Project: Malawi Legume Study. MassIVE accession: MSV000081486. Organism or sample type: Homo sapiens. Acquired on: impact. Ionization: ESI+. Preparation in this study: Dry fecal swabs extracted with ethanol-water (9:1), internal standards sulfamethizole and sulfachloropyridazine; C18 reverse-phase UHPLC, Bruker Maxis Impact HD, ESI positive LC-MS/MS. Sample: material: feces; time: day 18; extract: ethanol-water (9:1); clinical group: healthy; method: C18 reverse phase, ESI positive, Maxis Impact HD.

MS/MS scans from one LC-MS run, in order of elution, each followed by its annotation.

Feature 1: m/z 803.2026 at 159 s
133.0272 0.04 "C8H5O2+"; 161.0217 0.11; 162.0270 0.03; 193.0501 1.00 "C10H9O4+"; 194.0539 0.11; 287.0553 0.48 "C15H11O6+"; 288.0585 0.10; 337.0922 0.09 "C16H17O8+"; 355.1029 0.80 "C16H19O9+"; 356.1035 0.19
Interpretation: Ion formula C37H39O20+; adduct and structure open. Class: Flavonoids. (p = 1.00)

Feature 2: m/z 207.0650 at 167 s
77.0377 0.12 "C6H5+"; 91.0564 0.08; 119.0483 0.14 "C8H7O+"; 147.0448 0.13 "C9H7O2+"; 148.0474 0.16; 149.0266 0.11; 175.0400 0.88 "C10H7O3+"; 185.0260 0.09; 202.9655 0.09; 207.0656 1.00 "C11H11O4+ (precursor)"
Interpretation: Ion formula C11H11O4+; adduct and structure open. (p = 0.99)

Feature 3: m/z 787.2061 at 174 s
145.0297 0.12 "C9H5O2+"; 177.0559 1.00 "C10H9O3+"; 178.0565 0.08; 196.0786 0.04; 203.1240 0.06; 287.0560 0.39 "C15H11O6+"; 339.1057 0.81 "C16H19O8+"; 340.1099 0.12; 449.1160 0.05 "C14H25O16+"; 646.3214 0.05
Interpretation: C37H39O19+; most likely C37H38O19 as [M+H]+. No structure assigned. Class: Flavonoids. (p = 0.97).
Candidates for C37H38O19 [M+H]+, with the chance of each: COc1cc(C=CC(=O)OC2C(OC3C(CO)OC(Oc4c(-c5ccc(O)cc5)oc5cc(O)cc(O)c5c4=O)C(O)C3O)OC(CO)C(O)C2O)ccc1O (0.14); COc1cc(C=CC(=O)OC2C(Oc3cc(O)c4c(=O)c(OC5OC(CO)C(O)C(O)C5O)c(-c5ccc(O)cc5)oc4c3)OC(CO)C(O)C2O)ccc1O (0.08); Allivictoside F, COc1cc(C=CC(=O)OC2C(Oc3c(-c4ccc(O)cc4)oc4cc(OC5OC(CO)C(O)C(O)C5O)cc(O)c4c3=O)OC(CO)C(O)C2O)ccc1O (0.05); COc1cc(C=CC(=O)OCC2OC(OC3C(Oc4c(-c5ccc(O)cc5)oc5cc(O)cc(O)c5c4=O)OC(CO)C(O)C3O)C(O)C(O)C2O)ccc1O (0.05); COc1cc(C=CC(=O)OC2C(OCC3OC(Oc4c(-c5ccc(O)cc5)oc5cc(O)cc(O)c5c4=O)C(O)C(O)C3O)OC(CO)C(O)C2O)ccc1O (0.03); not listed (0.65)

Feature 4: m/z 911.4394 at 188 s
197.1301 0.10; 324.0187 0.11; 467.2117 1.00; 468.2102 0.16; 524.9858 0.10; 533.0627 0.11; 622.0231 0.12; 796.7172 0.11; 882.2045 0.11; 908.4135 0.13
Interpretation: C48H64N4NaO12+; most likely C24H32N2O6 as [2M+Na]+. No structure assigned. Class: Phenols. This ion alone may not settle the call. (p = 0.92)

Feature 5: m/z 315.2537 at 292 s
81.0695 0.21 "C6H9+"; 95.0847 0.35 "C7H11+"; 109.0998 0.22; 121.1013 0.17 "C9H13+"; 123.1139 0.14; 149.0600 0.37; 261.2228 0.36 "C18H29O+"; 279.2328 1.00 "C18H31O2+"; 280.2363 0.19; 297.2408 0.19 "C18H33O3+"
Interpretation: Ion formula C18H35O4+; adduct and structure open. (p = 1.00)

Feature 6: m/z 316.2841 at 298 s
83.0857 0.24 "C6H11+"; 95.0877 0.24; 97.1013 0.22 "C7H13+"; 109.0963 0.26; 111.1163 0.36 "C8H15+"; 149.0589 0.25; 245.2254 0.25 "C18H29+"; 263.2364 1.00 "C18H31O+"; 299.2558 0.29 "C18H35O3+"; 316.2835 0.86 "C18H38NO3+ (precursor)"
Interpretation: C18H38NO3+; most likely C18H34O3 as [M+NH4]+. No structure assigned. (p = 0.99).
Candidates for C18H34O3 [M+NH4]+, with the chance of each: FA 18:1+1O, CCCCCCCCC1OC1CCCCCCCC(=O)O (0.15); not listed (0.85)
